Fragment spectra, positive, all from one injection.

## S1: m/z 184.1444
• 83.0857;2 "C6H11+ (loss of C3H7N3O)"
• 95.0856;1
• 100.1121;11 "C6H14N+ (loss of C3H4N2O)"
• 110.0601;2
• 114.1277;48 "C7H16N+ (loss of C2H2N2O)"
• 124.0757;3 "C7H10NO+ (loss of C2H8N2)"
• 124.0839;1
• 125.0596;1
• 138.0544;1
• 138.0910;6 "C8H12NO+ (loss of CH6N2)"
• 152.0702;1
• 154.0581;2
• 156.1496;12 "C8H18N3+ (loss of CO)"
• 166.0323;1
• 166.0495;2
• 166.0862;2
• 166.1229;1
• 184.1445;100 "precursor"
Annotation: Likely formula C9H17N3O ([M+H]+, ion C9H18N3O+). Retention time: 4.3 min.
Chance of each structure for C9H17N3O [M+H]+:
  14% 2-amino-4-hexyl-1,4-dihydroimidazol-5-one, CCCCCCC1N=C(N)NC1=O
  9% CCCCCC1C(=O)N=C(N)N1C (in silico)
  77% other

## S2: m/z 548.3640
• 87.0441;9 "C4H7O2+"
• 89.0597;100 "C4H9O2+"
• 103.0752;4 "C5H11O2+"
• 107.0704;2
• 123.0804;2
• 131.0703;3
• 133.0858;73 "C6H13O3+"
• 147.1016;3
• 177.1121;21 "C8H17O4+"
• 221.1382;3
• 283.1752;3
• 371.2287;2
• 415.2528;12 "C18H39O10+ (loss of C6H15NO2)"
• 473.2967;3
• 530.2152;3
Annotation: Likely formula C24H50O12 ([M+NH4]+, ion C24H54NO12+). Class: Organooxygen compounds. Retention time: 5.0 min.
Chance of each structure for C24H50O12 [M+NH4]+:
  13% CCOCCOCCOCCOCCOCCOCCOCCOCCOCCOCCOCCO (in silico)
  87% other

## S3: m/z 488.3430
• 89.0597;86 "C4H9O2+"
• 95.0491;7 "C6H7O+"
• 99.0441;9 "C5H7O2+"
• 109.0648;9 "C7H9O+"
• 115.0752;7 "C6H11O2+"
• 117.0910;100 "C6H13O2+"
• 123.0804;6 "C8H11O+"
• 133.0858;84 "C6H13O3+"
• 145.1014;6 "C11H13+"
• 147.0802;6 "C10H11O+"
• 149.0962;7 "C10H13O+"
• 175.0749;6 "C11H11O2+"
• 175.1328;43 "C9H19O3+"
• 177.0909;6 "C11H13O2+"
• 177.1120;15 "C8H17O4+"
• 233.1738;9 "C12H25O4+"
• 239.1488;55 "C10H23O6+"
• 297.1908;30 "C13H29O7+ (loss of C9H21NO3)"
• 355.2323;8 "C16H35O8+ (loss of C6H15NO2)"
• 435.1663;9
• 453.1721;8
• 471.3135;10
Annotation: Likely formula C22H46O10 ([M+NH4]+, ion C22H50NO10+). Class: Organooxygen compounds. Retention time: 5.6 min.
Chance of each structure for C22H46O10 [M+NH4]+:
  16% CC(CO)OCC(C)OCC(C)OCC(C)OCCOCCOCCOCCOCCO (in silico)
  3% CC(O)COC(C)COC(C)COC(C)COCCOCCOCCOCCOCCO (in silico)
  81% other

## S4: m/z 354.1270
• 84.0809;3
• 103.0753;2
• 128.0705;100 "C6H10NO2+"
• 131.0702;18
• 187.1327;3
• 210.0371;6 "C13H8NS+ (loss of C6H12N2O2)"
• 221.1071;5 "C15H13N2+ (loss of C4H7NO2S)"
• 253.0793;17 "C15H13N2S+ (loss of C4H7NO2)"
• 273.1483;3
• 279.0948;3
• 291.1226;3
• 291.1592;3
• 301.1432;3
• 319.1173;4
• 319.1541;7
• 336.1175;10
• 337.1270;4
• 337.1651;4
• 354.1278;70 "precursor"
Annotation: Likely formula C19H19N3O2S ([M+H]+, ion C19H20N3O2S+). Class: Benzothiazepines. Retention time: 5.6 min.
Chance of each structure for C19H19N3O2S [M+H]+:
  19% O=C(O)CN1CCN(C2=Nc3ccccc3Sc3ccccc32)CC1 (in silico)
  81% other

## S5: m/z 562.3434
• 87.0441;100 "C4H7O2+"
• 89.0597;26 "C4H9O2+"
• 103.0390;3
• 131.0702;4 "C6H11O3+"
• 133.0858;18 "C6H13O3+"
• 177.1121;5 "C8H17O4+"
• 219.1223;3
Annotation: Likely formula C24H48O13 ([M+NH4]+, ion C24H52NO13+). Retention time: 5.1 min.
Chance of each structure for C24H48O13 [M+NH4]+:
  22% CC(=O)OCCOCCOCCOCCOCCOCCOCCOCCOCCOCCOCCO (in silico)
  78% other

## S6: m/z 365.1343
• 166.0498;6 "C8H8NO3+ (loss of C9H13NO4)"
• 168.0656;3
• 203.0819;5 "C11H11N2O2+ (loss of C6H10O5)"
• 217.0986;5
• 227.0829;4
• 241.0986;5
• 242.0814;4
• 245.0924;41 "C13H13N2O3+ (loss of C4H8O4)"
• 247.1084;3
• 259.1083;10 "C14H15N2O3+ (loss of C3H6O4)"
• 263.1027;26 "C13H15N2O4+ (loss of C4H6O3)"
• 269.0924;4 "C15H13N2O3+ (loss of C2H8O4)"
• 273.0869;5 "C14H13N2O4+ (loss of C3H8O3)"
• 287.1026;24 "C15H15N2O4+ (loss of C2H6O3)"
• 289.1183;3
• 291.0973;12 "C14H15N2O5+ (loss of C3H6O2)"
• 305.1132;100 "C15H17N2O5+ (loss of C2H4O2)"
• 315.0976;8 "C16H15N2O5+ (loss of CH6O2)"
• 323.1237;32 "C15H19N2O6+ (loss of C2H2O)"
• 333.1082;28 "C16H17N2O6+ (loss of CH4O)"
• 347.1180;3
• 365.1332;66 "precursor"
Annotation: Likely formula C17H20N2O7 ([M+H]+, ion C17H21N2O7+). Retention time: 4.2 min.

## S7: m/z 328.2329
• 87.0441;4
• 89.0597;100 "C4H9O2+"
• 103.0753;12 "C5H11O2+"
• 107.0703;6 "C4H11O3+"
• 117.0909;5 "C6H13O2+"
• 133.0858;60 "C6H13O3+ (loss of C8H21NO4)"
• 147.1014;8 "C7H15O3+ (loss of C7H19NO4)"
• 151.0965;6 "C6H15O4+ (loss of C8H19NO3)"
• 169.1334;4
• 177.1121;15 "C8H17O4+ (loss of C6H17NO3)"
• 191.1275;4
• 195.1226;55 "C8H19O5+ (loss of C6H15NO2)"
• 247.0962;4
• 253.1646;15 "C11H25O6+ (loss of C3H9NO)"
• 265.1066;4
• 275.0931;3
• 275.1263;3
• 293.1018;6
• 293.1382;3
• 310.1119;5
• 311.1117;6
• 311.2061;34 "C14H31O7+ (loss of NH3)"
Annotation: Likely formula C14H30O7 ([M+NH4]+, ion C14H34NO7+). Class: Organooxygen compounds. Retention time: 4.0 min.
Chance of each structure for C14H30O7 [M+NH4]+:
  10% OCCCOCCOCCOCCOCCOCCCO
  5% OCCCOCCCOCCOCCOCCOCCO (in silico)
  4% CC(O)COC(C)COCCOCCOCCOCCO (in silico)
  81% other

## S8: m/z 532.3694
• 85.0284;10 "C4H5O2+"
• 87.0442;8 "C4H7O2+"
• 89.0598;100 "C4H9O2+"
• 95.0490;5 "C6H7O+"
• 109.0647;7 "C7H9O+"
• 115.0754;7 "C6H11O2+"
• 117.0910;96 "C6H13O2+"
• 133.0859;74 "C6H13O3+"
• 135.0805;5 "C9H11O+"
• 149.0962;6 "C10H13O+"
• 175.1328;34 "C9H19O3+"
• 177.1122;27 "C8H17O4+"
• 191.1068;5 "C12H15O2+"
• 195.1499;8
• 233.1749;8 "C12H25O4+"
• 239.1479;6 "C10H23O6+"
• 283.1750;53 "C12H27O7+"
• 341.2170;17 "C15H33O8+ (loss of C9H21NO3)"
• 414.3388;9
• 497.1720;5
• 514.2109;6
• 515.3449;6
Annotation: Likely formula C24H50O11 ([M+NH4]+, ion C24H54NO11+). Retention time: 5.8 min.
Chance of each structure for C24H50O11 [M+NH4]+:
  16% CC(CO)OCC(C)OCC(C)OCC(C)OCCOCCOCCOCCOCCOCCO (in silico)
  84% other

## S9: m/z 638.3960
• 83.0492;3
• 87.0441;15 "C4H7O2+"
• 89.0597;100 "C4H9O2+"
• 99.0440;4 "C5H7O2+"
• 101.0597;10 "C5H9O2+"
• 107.0706;2
• 127.0756;2
• 131.0702;4 "C6H11O3+"
• 133.0858;81 "C6H13O3+"
• 145.0860;12 "C7H13O3+"
• 171.1017;3
• 175.0965;3
• 177.1121;23 "C8H17O4+"
• 189.1116;4
• 195.1220;3
• 221.1376;3
• 239.1494;4 "C10H23O6+"
• 283.1757;4
• 621.3682;8 "C27H57O15+ (loss of NH3)"
Annotation: Likely formula C27H56O15 ([M+NH4]+, ion C27H60NO15+). Class: Glycerolipids. Retention time: 4.4 min.
Chance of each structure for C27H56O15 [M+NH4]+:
  11% OCCOCCOCCOCCOCCOCCOCCOCCOCCOCCOCCOCOCCOCCO
  10% OCCOCCOCCOCCOCCOCCOCC(O)COCCOCCOCCOCCOCCOCCO (in silico)
  79% other

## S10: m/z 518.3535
• 87.0441;8 "C4H7O2+"
• 89.0597;100 "C4H9O2+"
• 103.0753;5 "C5H11O2+"
• 117.0909;31 "C6H13O2+"
• 131.0700;3
• 133.0858;82 "C6H13O3+"
• 147.1013;3
• 175.1330;6 "C9H19O3+"
• 177.1120;22 "C8H17O4+"
• 221.1377;4 "C10H21O5+"
• 239.1490;3
• 283.1750;6 "C12H27O7+"
• 327.2012;34 "C14H31O8+ (loss of C9H21NO3)"
• 385.2428;7 "C17H37O9+ (loss of C6H15NO2)"
• 443.2840;4
• 447.3460;2
• 501.3271;4 "C23H49O11+ (loss of NH3)"
Annotation: Likely formula C23H48O11 ([M+NH4]+, ion C23H52NO11+). Class: Organooxygen compounds. Retention time: 5.3 min.
Chance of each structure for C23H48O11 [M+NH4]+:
  16% CC(CO)OCC(C)OCC(C)OCCOCCOCCOCCOCCOCCOCCO (in silico)
  84% other

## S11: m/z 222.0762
• 91.0541;6 "C7H7+ (loss of C4H5NO4)"
• 98.0236;46 "C4H4NO2+ (loss of C7H8O2)"
• 110.0362;36 "C6H6O2+•"
• 111.0440;8 "C6H7O2+ (loss of C5H5NO2)"
• 118.0649;18 "C8H8N+ (loss of C3H4O4)"
• 121.0648;11 "C8H9O+ (loss of C3H3NO3)"
• 125.0596;85 "C7H9O2+ (loss of C4H3NO2)"
• 137.0596;18 "C8H9O2+ (loss of C3H3NO2)"
• 146.0599;51 "C9H8NO+ (loss of C2H4O3)"
• 148.0752;8 "C9H10NO+ (loss of C2H2O3)"
• 149.0233;49 "C8H5O3+ (loss of C3H7NO)"
• 161.0594;7 "C10H9O2+ (loss of CH3NO2)"
• 162.0910;7
• 164.0793;11
• 172.0392;12 "C10H6NO2+ (loss of CH6O2)"
• 176.0702;23 "C10H10NO2+ (loss of CH2O2)"
• 176.1059;20
• 190.0496;27 "C10H8NO3+ (loss of CH4O)"
• 190.0855;6
• 204.0650;12 "C11H10NO3+ (loss of H2O)"
• 204.1008;15
• 222.0760;100 "precursor"
Annotation: The ion is C11H12NO4+. Retention time: 5.7 min.

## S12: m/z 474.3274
• 87.0441;8 "C4H7O2+"
• 89.0597;100 "C4H9O2+"
• 99.0440;2
• 101.0596;5 "C5H9O2+"
• 103.0753;3
• 107.0701;3
• 109.0648;3
• 117.0910;24 "C6H13O2+"
• 133.0859;70 "C6H13O3+"
• 147.1014;3
• 175.1330;5 "C9H19O3+"
• 177.1122;20 "C8H17O4+"
• 195.1217;3
• 239.1481;3
• 283.1750;36 "C12H27O7+ (loss of C9H21NO3)"
• 341.2166;10 "C15H33O8+ (loss of C6H15NO2)"
• 393.1561;3
• 399.2595;4 "C18H39O9+ (loss of C3H9NO)"
• 421.1475;3
• 439.1629;4
• 456.1610;3
• 457.3000;6 "C21H45O10+ (loss of NH3)"
Annotation: Likely formula C21H44O10 ([M+NH4]+, ion C21H48NO10+). Class: Organooxygen compounds. Retention time: 5.2 min.
Chance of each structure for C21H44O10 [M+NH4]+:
  15% CC(CO)OCC(C)OCC(C)OCCOCCOCCOCCOCCOCCO (in silico)
  4% CC(O)COC(C)COC(C)COCCOCCOCCOCCOCCOCCO (in silico)
  81% other

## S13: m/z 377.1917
• 87.0441;64 "C4H7O2+"
• 100.1120;12 "C6H14N+"
• 105.0546;22 "C4H9O3+"
• 109.0647;4 "C7H9O+"
• 126.0913;7 "C7H12NO+"
• 143.1178;100 "C7H15N2O+"
• 167.0701;7 "C9H11O3+"
• 187.1086;9
• 229.1218;5 "C15H17O2+ (loss of CH12N2O6)"
• 247.1653;20 "C11H23N2O4+ (loss of C5H6O4)"
• 253.1223;5
• 267.1379;4
• 271.1329;6
• 285.1487;7
• 295.1327;5
• 299.1283;4
• 313.1435;10
• 317.1389;4
• 331.1552;10
• 341.1385;7
• 359.1500;18
• 359.1890;5
Annotation: Likely formula C16H28N2O8 ([M+H]+, ion C16H29N2O8+). Class: Carboxylic acids and derivatives. Retention time: 5.6 min.

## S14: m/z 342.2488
• 86.0965;24
• 89.0598;100 "C4H9O2+"
• 103.0753;27 "C5H11O2+"
• 117.0910;76 "C6H13O2+"
• 118.0862;24
• 133.0858;62 "C6H13O3+"
• 144.1018;44
• 145.1055;24
• 151.0965;65 "C6H15O4+ (loss of C9H21NO3)"
• 170.1175;43 "C9H16NO2+ (loss of C6H20O5)"
• 171.1208;38
• 173.0960;28 "C12H13O+ (loss of C3H23NO6)"
• 175.1331;23 "C9H19O3+ (loss of C6H17NO4)"
• 183.1154;24
• 209.1383;35 "C9H21O5+ (loss of C6H15NO2)"
• 225.1274;23
• 253.1221;23
• 289.1435;24
• 297.1597;28
• 307.1176;36
• 325.1275;28
• 325.2218;57 "C15H33O7+ (loss of NH3)"
Annotation: The ion is C15H36NO7+. Retention time: 4.6 min.

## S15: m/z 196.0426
• 113.0709;4
• 114.0743;2
• 120.0443;77 "C7H6NO+ (loss of C2H4OS)"
• 136.1202;3
• 151.0211;3
• 164.0704;6 "C9H10NO2+ (loss of S)"
• 168.0477;3
• 178.0321;8 "C9H8NOS+ (loss of H2O)"
• 196.0426;100 "precursor"
Annotation: The ion is C9H10NO2S+. Retention time: 5.7 min.

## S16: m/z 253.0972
• 83.0855;8
• 111.0440;8 "C6H7O2+ (loss of C9H6N2)"
• 119.0854;8
• 126.0912;19
• 127.0948;7
• 133.1012;7
• 161.0960;8
• 165.0910;8
• 180.0806;100 "C13H10N+ (loss of C2H3NO2)"
• 182.0962;19 "C13H12N+ (loss of C2HNO2)"
• 189.0905;8
• 189.1274;7
• 193.0852;6
• 195.1012;7
• 207.0654;16
• 207.1012;10
• 208.0757;9 "C14H10NO+ (loss of CH3NO)"
• 210.0911;82 "C14H12NO+ (loss of HNCO)"
• 217.0856;9
• 235.0960;28
• 235.1443;10
• 253.0978;39 "precursor"
Annotation: The ion is C15H13N2O2+. Retention time: 4.9 min.
Chance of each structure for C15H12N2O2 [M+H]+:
  19% Oxcarbazepine, NC(=O)N1c2ccccc2CC(=O)c2ccccc21
  14% Carbamazepine-10,11-epoxide, NC(=O)N1c2ccccc2C2OC2c2ccccc21
  3% NC(=O)N1C2=CC3OC3C=C2C=Cc2ccccc21
  64% other

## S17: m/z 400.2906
• 89.0597;52 "C4H9O2+"
• 103.0752;13 "C5H11O2+"
• 117.0910;100 "C6H13O2+"
• 133.0859;34 "C6H13O3+"
• 151.0965;29 "C6H15O4+"
• 175.1329;33 "C9H19O3+"
• 191.1274;10 "C9H19O4+"
• 209.1383;19 "C9H21O5+ (loss of C9H21NO3)"
• 233.1745;8
• 256.0150;51
• 267.1799;9 "C12H27O6+ (loss of C6H15NO2)"
• 301.1432;11
• 319.1170;8
• 319.1539;21
• 337.1275;10
• 337.1640;13
• 347.1489;15
• 365.1213;10
• 365.1595;33
• 382.1242;8
• 383.1751;10
• 383.2631;20 "C18H39O8+ (loss of NH3)"
Annotation: Likely formula C18H38O8 ([M+NH4]+, ion C18H42NO8+). Class: Organooxygen compounds. Retention time: 5.3 min.
Chance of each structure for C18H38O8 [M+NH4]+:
  6% CC(CO)OCC(C)OCC(C)OCC(C)OCCOCCOCCO (in silico)
  4% OCCCOCCCOCCCOCCCOCCOCCOCCO (in silico)
  90% other

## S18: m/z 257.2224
• 83.0856;3
• 100.0756;2
• 100.1120;98 "C6H14N+ (loss of C8H15NO2)"
• 107.0855;2
• 117.1385;5 "C6H17N2+ (loss of C8H12O2)"
• 119.0857;2
• 133.1010;3
• 137.0959;2
• 161.0961;3
• 169.1698;2
• 170.1538;66 "C10H20NO+ (loss of C4H9NO)"
• 179.1066;5
• 183.1013;2
• 187.1803;100 "C10H23N2O+ (loss of C4H6O)"
• 193.1219;2
• 207.1014;4
• 221.1171;2
• 239.2115;10 "C14H27N2O+ (loss of H2O)"
• 257.2221;79 "precursor"
Annotation: The ion is C14H29N2O2+. Retention time: 5.6 min.

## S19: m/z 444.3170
• 89.0597;71 "C4H9O2+"
• 95.0490;10 "C6H7O+"
• 109.0647;12 "C7H9O+"
• 117.0909;100 "C6H13O2+"
• 123.0803;11 "C8H11O+"
• 133.0858;41 "C6H13O3+"
• 151.0754;9 "C9H11O2+"
• 175.1328;32 "C9H19O3+"
• 177.1125;20 "C8H17O4+"
• 189.0912;10 "C12H13O2+"
• 195.1223;43 "C8H19O5+"
• 233.1749;9 "C12H25O4+"
• 253.1645;24 "C11H25O6+ (loss of C9H21NO3)"
• 335.1482;10
• 363.1418;19
• 381.1547;18
• 391.1302;17
• 391.1820;15
• 409.1449;30
• 409.1897;9
• 427.2888;16 "C20H43O9+ (loss of NH3)"
• 444.3106;33
Annotation: Likely formula C20H42O9 ([M+NH4]+, ion C20H46NO9+). Class: Organooxygen compounds. Retention time: 5.5 min.

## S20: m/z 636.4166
• 87.0441;14 "C4H7O2+"
• 89.0597;100 "C4H9O2+"
• 103.0754;3
• 107.0701;2
• 116.0708;3
• 117.0548;2
• 131.0699;4 "C6H11O3+"
• 133.0858;73 "C6H13O3+"
• 175.0970;2
• 177.1121;20 "C8H17O4+"
• 214.1799;7 "C12H24NO2+"
• 221.1376;3
• 273.1460;6
• 274.1495;2
• 274.2010;20 "C14H28NO4+"
• 283.1757;2
• 503.3071;8 "C22H47O12+ (loss of C6H15NO2)"
Annotation: Likely formula C28H58O14 ([M+NH4]+, ion C28H62NO14+). Class: Organooxygen compounds. Retention time: 5.3 min.
Chance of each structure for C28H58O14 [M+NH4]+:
  19% CCOCCOCCOCCOCCOCCOCCOCCOCCOCCOCCOCCOCCOCCO
  13% OCCOCCOCCOCCOCCOCCOCCCCOCCOCCOCCOCCOCCOCCO (in silico)
  68% other

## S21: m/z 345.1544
• 81.0700;4
• 83.0492;12 "C5H7O+"
• 83.0856;3
• 101.0597;6 "C5H9O2+"
• 111.0440;22 "C6H7O2+"
• 113.0595;3
• 127.0752;6 "C7H11O2+"
• 129.0545;8 "C6H9O3+"
• 137.0595;3
• 137.1324;7 "C10H17+"
• 151.0386;4 "C8H7O3+ (loss of C8H18O5)"
• 155.0702;100 "C8H11O3+ (loss of C8H14O5)"
• 173.0808;71 "C8H13O4+ (loss of C8H12O4)"
• 217.1069;28 "C10H17O5+ (loss of C6H8O3)"
• 222.1491;5
• 273.1652;8
• 281.1541;3
• 299.1306;4
• 299.1665;4
• 327.1259;7
• 327.1632;6
• 345.1526;35 "precursor"
Annotation: The ion is C16H25O8+. Retention time: 5.7 min.

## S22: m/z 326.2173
• 87.0441;15 "C4H7O2+"
• 88.0474;3
• 89.0597;100 "C4H9O2+"
• 115.0754;3
• 131.0702;2
• 133.0858;73 "C6H13O3+ (loss of C8H19NO4)"
• 143.1180;3
• 174.0873;3
• 177.1121;13 "C8H17O4+ (loss of C6H15NO3)"
• 221.1380;4 "C10H21O5+ (loss of C4H11NO2)"
• 236.1184;2
• 258.1448;4
• 291.1225;2
• 309.1332;2
• 309.1898;3
• 326.2157;53 "precursor"
Annotation: Likely formula C14H28O7 ([M+NH4]+, ion C14H32NO7+). Retention time: 4.1 min.
Chance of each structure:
  45% 21-Crown-7, C1COCCOCCOCCOCCOCCOCCO1 as [M+NH4]+
  12% C=COCCOCCOCCOCCOCCOCCO as [M+NH4]+
  7% 2-methyl-1,3,6,9,12,15,18-heptaoxacycloicosane, CC1OCCOCCOCCOCCOCCOCCO1 as [M+NH4]+
  3% NCCOCCOCCOCCOCCOCCOCCO as [M+H]+
  33% other

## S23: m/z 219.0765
• 95.0856;1
• 101.0597;2
• 105.0701;1
• 111.0441;2
• 123.0804;4 "C8H11O+ (loss of C3N2O2)"
• 129.0546;2
• 131.0854;1
• 145.1010;1
• 147.0553;44 "C8H7N2O+ (loss of C3H4O2)"
• 151.0751;8 "C9H11O2+ (loss of C2N2O)"
• 159.0804;1
• 159.1170;1
• 160.0757;6 "C10H10NO+ (loss of CHNO2)"
• 173.0697;1
• 173.0938;2
• 177.0665;2
• 183.1016;1
• 191.1183;8
• 201.0686;2
• 201.1041;2
• 202.0860;1
• 219.0768;100 "precursor"
Annotation: Likely formula C11H10N2O3 ([M+H]+, ion C11H11N2O3+). Retention time: 4.3 min.
Chance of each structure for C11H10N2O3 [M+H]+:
  10% O=C(O)CCn1cnc2ccccc2c1=O
  90% other

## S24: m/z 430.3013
• 87.0441;7 "C4H7O2+"
• 89.0597;100 "C4H9O2+"
• 101.0597;5 "C5H9O2+"
• 103.0753;7 "C5H11O2+"
• 117.0909;35 "C6H13O2+"
• 133.0858;74 "C6H13O3+"
• 147.1011;5 "C7H15O3+"
• 151.0965;4 "C6H15O4+"
• 175.1330;8 "C9H19O3+"
• 177.1122;13 "C8H17O4+"
• 195.1222;5 "C8H19O5+"
• 239.1488;46 "C10H23O6+ (loss of C9H21NO3)"
• 297.1908;15 "C13H29O7+ (loss of C6H15NO2)"
• 349.1278;6
• 349.1655;5
• 355.2325;7 "C16H35O8+ (loss of C3H9NO)"
• 367.1362;6
• 377.1626;6
• 395.1325;9
• 395.1709;7
• 412.1840;5
• 413.2737;11 "C19H41O9+ (loss of NH3)"
Annotation: Likely formula C19H40O9 ([M+NH4]+, ion C19H44NO9+). Class: Organooxygen compounds. Retention time: 5.0 min.

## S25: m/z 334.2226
• 97.1012;5 "C7H13+"
• 107.0855;2
• 125.0961;5 "C8H13O+"
• 215.1279;100 "C11H19O4+ (loss of C5H13NO2)"
• 316.1577;2
• 334.2212;25 "precursor"
Annotation: The ion is best explained as C16H32NO6+. Retention time: 4.4 min.

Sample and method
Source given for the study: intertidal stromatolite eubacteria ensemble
Acquired on: Q Exactive
Setting: stromatolite barrage pool
Material: pool water (dissolved organic matter)
Method: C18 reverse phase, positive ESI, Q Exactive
Extract: methanol (100%)
Site: S2
Title: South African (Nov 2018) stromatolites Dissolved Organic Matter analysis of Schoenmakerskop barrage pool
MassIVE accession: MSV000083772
